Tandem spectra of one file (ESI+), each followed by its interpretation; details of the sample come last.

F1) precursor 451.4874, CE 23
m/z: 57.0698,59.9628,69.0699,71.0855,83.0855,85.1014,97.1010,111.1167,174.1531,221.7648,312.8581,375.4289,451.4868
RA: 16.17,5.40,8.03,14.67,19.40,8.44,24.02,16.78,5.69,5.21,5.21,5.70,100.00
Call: Likely formula C31H62O ([M+H]+, ion C31H63O+). Retention time: 10.0 min.
Peaks: m/z 451.4868 C31H63O+ precursor; m/z 111.1167 C8H15+; m/z 97.1010 C7H13+; m/z 85.1014 C6H13+; m/z 83.0855 C6H11+; m/z 71.0855 C5H11+; m/z 69.0699 C5H9+; m/z 57.0698 C4H9+
Chance of each structure for C31H62O [M+H]+: 6% hentriacontan-6-one, CCCCCCCCCCCCCCCCCCCCCCCCCC(=O)CCCCC; 5% hentriacontan-8-one, CCCCCCCCCCCCCCCCCCCCCCCC(=O)CCCCCCC; 89% something else

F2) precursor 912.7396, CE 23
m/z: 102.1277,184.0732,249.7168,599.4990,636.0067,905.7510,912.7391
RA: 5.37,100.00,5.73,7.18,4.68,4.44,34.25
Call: Formula only (level 4): ion C53H103NO8P+; adduct uncertain. Retention time: 10.0 min.
Peaks: m/z 912.7391 C53H103NO8P+ precursor; m/z 184.0732 C5H15NO4P+; m/z 102.1277 C6H16N+

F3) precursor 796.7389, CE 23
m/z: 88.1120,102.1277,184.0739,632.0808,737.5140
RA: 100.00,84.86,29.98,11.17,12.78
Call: Ion formula C49H98NO6+; adduct and structure open. Retention time: 10.4 min.
Peaks: m/z 184.0739 C9H12O4+•

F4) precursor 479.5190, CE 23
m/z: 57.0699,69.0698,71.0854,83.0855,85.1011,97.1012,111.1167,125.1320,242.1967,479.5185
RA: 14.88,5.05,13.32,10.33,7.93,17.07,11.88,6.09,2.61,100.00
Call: Likely formula C33H66O ([M+H]+, ion C33H67O+). Retention time: 10.5 min.
Peaks: m/z 479.5185 C33H67O+ precursor; m/z 125.1320 C9H17+; m/z 111.1167 C8H15+; m/z 97.1012 C7H13+; m/z 85.1011 C6H13+; m/z 83.0855 C6H11+; m/z 71.0854 C5H11+; m/z 69.0698 C5H9+; m/z 57.0699 C4H9+

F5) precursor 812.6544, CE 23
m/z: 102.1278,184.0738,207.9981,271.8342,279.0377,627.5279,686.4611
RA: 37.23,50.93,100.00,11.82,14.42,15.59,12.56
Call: Formula only (level 4): ion C47H91NO7P+; adduct uncertain. Retention time: 10.5 min.
Peaks: m/z 184.0738 C5H15NO4P+; m/z 102.1278 C6H16N+

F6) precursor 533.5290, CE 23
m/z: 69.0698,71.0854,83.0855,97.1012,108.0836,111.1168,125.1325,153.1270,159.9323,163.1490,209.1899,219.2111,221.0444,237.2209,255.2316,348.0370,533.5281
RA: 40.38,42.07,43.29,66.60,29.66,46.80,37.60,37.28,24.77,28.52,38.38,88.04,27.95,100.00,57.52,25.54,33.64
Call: Ion formula probably C36H69O2+. Retention time: 10.7 min.
Peaks: m/z 533.5281 C36H69O2+ precursor; m/z 255.2316 C16H31O2+; m/z 237.2209 C16H29O+; m/z 219.2111 C16H27+; m/z 209.1899 C14H25O+; m/z 163.1490 C12H19+; m/z 153.1270 C10H17O+; m/z 125.1325 C9H17+; m/z 111.1168 C8H15+; m/z 97.1012 C7H13+; m/z 83.0855 C6H11+; m/z 71.0854 C5H11+; m/z 69.0698 C5H9+

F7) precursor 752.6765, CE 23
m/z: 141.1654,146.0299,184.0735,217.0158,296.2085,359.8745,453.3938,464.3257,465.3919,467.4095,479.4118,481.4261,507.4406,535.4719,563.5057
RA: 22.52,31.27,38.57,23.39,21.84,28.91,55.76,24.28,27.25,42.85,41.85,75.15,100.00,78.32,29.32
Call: The ion is best explained as C46H90NO6+. Retention time: 10.7 min.
Peaks: m/z 535.4719 C34H63O4+; m/z 507.4406 C32H59O4+; m/z 481.4261 C30H57O4+; m/z 467.4095 C29H55O4+; m/z 453.3938 C28H53O4+; m/z 184.0735 C9H12O4+•

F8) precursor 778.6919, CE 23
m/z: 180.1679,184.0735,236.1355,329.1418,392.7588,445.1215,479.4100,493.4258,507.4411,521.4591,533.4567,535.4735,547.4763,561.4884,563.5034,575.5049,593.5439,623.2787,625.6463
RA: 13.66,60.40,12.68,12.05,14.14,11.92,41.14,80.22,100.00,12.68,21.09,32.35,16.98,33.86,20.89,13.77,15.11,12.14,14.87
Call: triacylglycerol; TG 45:2; C48H88O6; [M+NH4]+. Sum composition; the individual chains are not resolved. Retention time: 10.9 min.
Peaks: m/z 575.5049 C37H67O4+; m/z 563.5034 C36H67O4+; m/z 561.4884 C36H65O4+; m/z 533.4567 C34H61O4+; m/z 507.4411 C32H59O4+; m/z 493.4258 C31H57O4+; m/z 479.4100 C30H55O4+

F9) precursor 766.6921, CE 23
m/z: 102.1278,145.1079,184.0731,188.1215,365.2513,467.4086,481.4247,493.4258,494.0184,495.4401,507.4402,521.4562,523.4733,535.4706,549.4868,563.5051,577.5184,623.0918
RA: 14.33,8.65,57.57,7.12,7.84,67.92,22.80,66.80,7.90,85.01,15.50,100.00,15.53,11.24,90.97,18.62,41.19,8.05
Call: Formula only (level 4): ion C47H92NO6+; adduct uncertain. Retention time: 10.9 min.
Peaks: m/z 577.5184 C37H69O4+; m/z 549.4868 C35H65O4+; m/z 535.4706 C34H63O4+; m/z 523.4733 C33H63O4+; m/z 521.4562 C33H61O4+; m/z 507.4402 C32H59O4+; m/z 495.4401 C31H59O4+; m/z 493.4258 C31H57O4+; m/z 481.4247 C30H57O4+; m/z 467.4086 C29H55O4+; m/z 184.0731 C9H12O4+•; m/z 102.1278 C6H16N+

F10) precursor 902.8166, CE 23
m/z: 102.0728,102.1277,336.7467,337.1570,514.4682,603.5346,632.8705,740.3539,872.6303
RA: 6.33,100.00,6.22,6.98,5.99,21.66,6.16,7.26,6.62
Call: Ion formula C57H108NO6+; adduct and structure open. Likely class: Glycerolipids. Retention time: 11.2 min.
Peaks: m/z 603.5346 C39H71O4+

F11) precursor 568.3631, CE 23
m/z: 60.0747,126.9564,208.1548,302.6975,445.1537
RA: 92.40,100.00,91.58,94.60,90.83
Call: Unknown. Retention time: 11.2 min.

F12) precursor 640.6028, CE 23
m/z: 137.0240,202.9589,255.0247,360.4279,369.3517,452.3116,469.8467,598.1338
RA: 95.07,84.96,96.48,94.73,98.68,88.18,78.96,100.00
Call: Lipid: CE 16:1 (C43H74O2, [M+NH4]+). Retention time: 11.9 min.
Peaks: m/z 369.3517 C27H45+

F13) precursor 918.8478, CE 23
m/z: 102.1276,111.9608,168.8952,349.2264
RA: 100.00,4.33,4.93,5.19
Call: Ion formula C58H112NO6+; adduct and structure open. Likely class: Glycerolipids. Retention time: 11.9 min.

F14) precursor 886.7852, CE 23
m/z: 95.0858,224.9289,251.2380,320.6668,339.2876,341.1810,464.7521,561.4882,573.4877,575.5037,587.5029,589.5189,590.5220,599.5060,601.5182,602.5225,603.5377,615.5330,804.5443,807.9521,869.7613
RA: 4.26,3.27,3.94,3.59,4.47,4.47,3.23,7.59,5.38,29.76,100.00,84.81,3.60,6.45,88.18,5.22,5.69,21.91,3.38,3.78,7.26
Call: Lipid: TG 53:4 (C56H100O6, [M+NH4]+). Retention time: 11.9 min.
Peaks: m/z 869.7613 C56H101O6+ (NH3 lost); m/z 615.5330 C40H71O4+; m/z 601.5182 C39H69O4+; m/z 589.5189 C38H69O4+; m/z 587.5029 C38H67O4+; m/z 575.5037 C37H67O4+; m/z 573.4877 C37H65O4+; m/z 561.4882 C36H65O4+; m/z 95.0858 C7H11+

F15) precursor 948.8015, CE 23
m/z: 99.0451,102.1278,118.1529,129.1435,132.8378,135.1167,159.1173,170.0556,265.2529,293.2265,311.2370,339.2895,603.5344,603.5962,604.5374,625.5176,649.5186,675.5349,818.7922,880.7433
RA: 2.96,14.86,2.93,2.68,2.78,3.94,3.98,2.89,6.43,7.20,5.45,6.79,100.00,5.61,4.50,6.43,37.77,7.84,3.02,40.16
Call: Ion formula C61H106NO6+; adduct and structure open. Likely class: Glycerolipids. Retention time: 12.1 min.
Peaks: m/z 675.5349 C45H71O4+; m/z 649.5186 C43H69O4+; m/z 625.5176 C41H69O4+; m/z 603.5344 C39H71O4+; m/z 339.2895 C21H39O3+; m/z 311.2370 C22H31O+; m/z 293.2265 C22H29+; m/z 265.2529 C18H33O+

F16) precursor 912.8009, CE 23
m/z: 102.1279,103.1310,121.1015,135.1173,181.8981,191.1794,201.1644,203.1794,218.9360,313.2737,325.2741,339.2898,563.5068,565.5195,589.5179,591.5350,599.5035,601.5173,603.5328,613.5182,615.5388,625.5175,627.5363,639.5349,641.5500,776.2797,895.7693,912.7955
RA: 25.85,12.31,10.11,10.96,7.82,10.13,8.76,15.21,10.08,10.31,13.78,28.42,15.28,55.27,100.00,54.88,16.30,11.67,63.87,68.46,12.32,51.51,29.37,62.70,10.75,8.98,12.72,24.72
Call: Ion formula C58H106NO6+; adduct and structure open. Likely class: Glycerolipids. Retention time: 12.2 min.
Peaks: m/z 912.7955 C58H106NO6+ precursor; m/z 641.5500 C42H73O4+; m/z 639.5349 C42H71O4+; m/z 627.5363 C41H71O4+; m/z 625.5175 C41H69O4+; m/z 613.5182 C40H69O4+; m/z 603.5328 C39H71O4+; m/z 601.5173 C39H69O4+; m/z 599.5035 C39H67O4+; m/z 591.5350 C38H71O4+; m/z 589.5179 C38H69O4+; m/z 565.5195 C36H69O4+; m/z 563.5068 C39H65NO+•; m/z 339.2898 C21H39O3+; m/z 325.2741 C20H37O3+; m/z 313.2737 C19H37O3+; m/z 203.1794 C15H23+; m/z 201.1644 C15H21+; m/z 191.1794 C14H23+; m/z 135.1173 C10H15+; m/z 121.1015 C9H13+

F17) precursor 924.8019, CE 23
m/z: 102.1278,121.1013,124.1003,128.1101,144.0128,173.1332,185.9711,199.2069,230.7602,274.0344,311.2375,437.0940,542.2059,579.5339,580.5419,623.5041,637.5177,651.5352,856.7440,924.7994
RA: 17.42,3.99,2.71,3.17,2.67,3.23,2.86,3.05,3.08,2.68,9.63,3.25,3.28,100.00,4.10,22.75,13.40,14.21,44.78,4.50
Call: Ion formula C59H106NO6+; adduct and structure open. Likely class: Glycerolipids. Retention time: 12.3 min.
Peaks: m/z 924.7994 C59H106NO6+ precursor; m/z 651.5352 C43H71O4+; m/z 637.5177 C42H69O4+; m/z 623.5041 C41H67O4+; m/z 579.5339 C37H71O4+; m/z 311.2375 C22H31O+

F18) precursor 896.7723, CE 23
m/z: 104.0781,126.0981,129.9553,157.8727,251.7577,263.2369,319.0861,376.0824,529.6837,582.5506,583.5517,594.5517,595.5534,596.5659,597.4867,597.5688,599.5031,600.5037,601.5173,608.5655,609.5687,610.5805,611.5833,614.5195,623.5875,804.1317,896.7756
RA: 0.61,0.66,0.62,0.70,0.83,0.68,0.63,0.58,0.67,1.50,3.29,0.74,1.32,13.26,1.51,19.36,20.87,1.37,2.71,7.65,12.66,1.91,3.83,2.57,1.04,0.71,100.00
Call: Formula only (level 4): ion C57H102NO6+; adduct uncertain. Retention time: 12.5 min.
Peaks: m/z 896.7756 C57H102NO6+ precursor; m/z 601.5173 C39H69O4+; m/z 599.5031 C39H67O4+; m/z 597.4867 C39H65O4+

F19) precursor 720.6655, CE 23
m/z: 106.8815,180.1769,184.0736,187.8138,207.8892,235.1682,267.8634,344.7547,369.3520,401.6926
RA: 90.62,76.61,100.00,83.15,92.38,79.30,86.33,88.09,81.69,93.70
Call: cholesteryl ester; CE 22:3; C49H82O2; [M+NH4]+. Retention time: 12.6 min.
Peaks: m/z 369.3520 C27H45+

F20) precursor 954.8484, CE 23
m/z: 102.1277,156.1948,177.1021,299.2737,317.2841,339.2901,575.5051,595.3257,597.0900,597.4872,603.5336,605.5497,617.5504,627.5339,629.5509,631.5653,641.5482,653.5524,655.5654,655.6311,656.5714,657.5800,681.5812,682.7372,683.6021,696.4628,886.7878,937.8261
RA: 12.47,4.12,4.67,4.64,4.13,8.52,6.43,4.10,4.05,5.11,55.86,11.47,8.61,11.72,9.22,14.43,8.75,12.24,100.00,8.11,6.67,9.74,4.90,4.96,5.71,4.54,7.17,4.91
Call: Ion formula C61H112NO6+; adduct and structure open. Likely class: Glycerolipids. Retention time: 12.7 min.
Peaks: m/z 886.7878 C56H104NO6+ (C5H8 lost); m/z 681.5812 C45H77O4+; m/z 657.5800 C43H77O4+; m/z 655.5654 C43H75O4+; m/z 631.5653 C41H75O4+; m/z 629.5509 C41H73O4+; m/z 627.5339 C41H71O4+; m/z 617.5504 C40H73O4+; m/z 605.5497 C39H73O4+; m/z 603.5336 C39H71O4+; m/z 597.4872 C39H65O4+; m/z 339.2901 C21H39O3+; m/z 317.2841 C22H37O+; m/z 299.2737 C22H35+

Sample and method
Source: Homo sapiens
MS platform: Thermo Orbitrap Exploris 240
Time: 48 hours post infection
Material: cultured fibroblast cells
Strain: HFF-hTERT fibroblasts
Treatment: HCMV infection (TB40/E-GFP)
Sample metadata: sample source: Primary human fibroblast cells (HFF); chromatography: Reversed phase; Phenomenex Kinetex C18 (100 x 2.1mm,2.6um)
Data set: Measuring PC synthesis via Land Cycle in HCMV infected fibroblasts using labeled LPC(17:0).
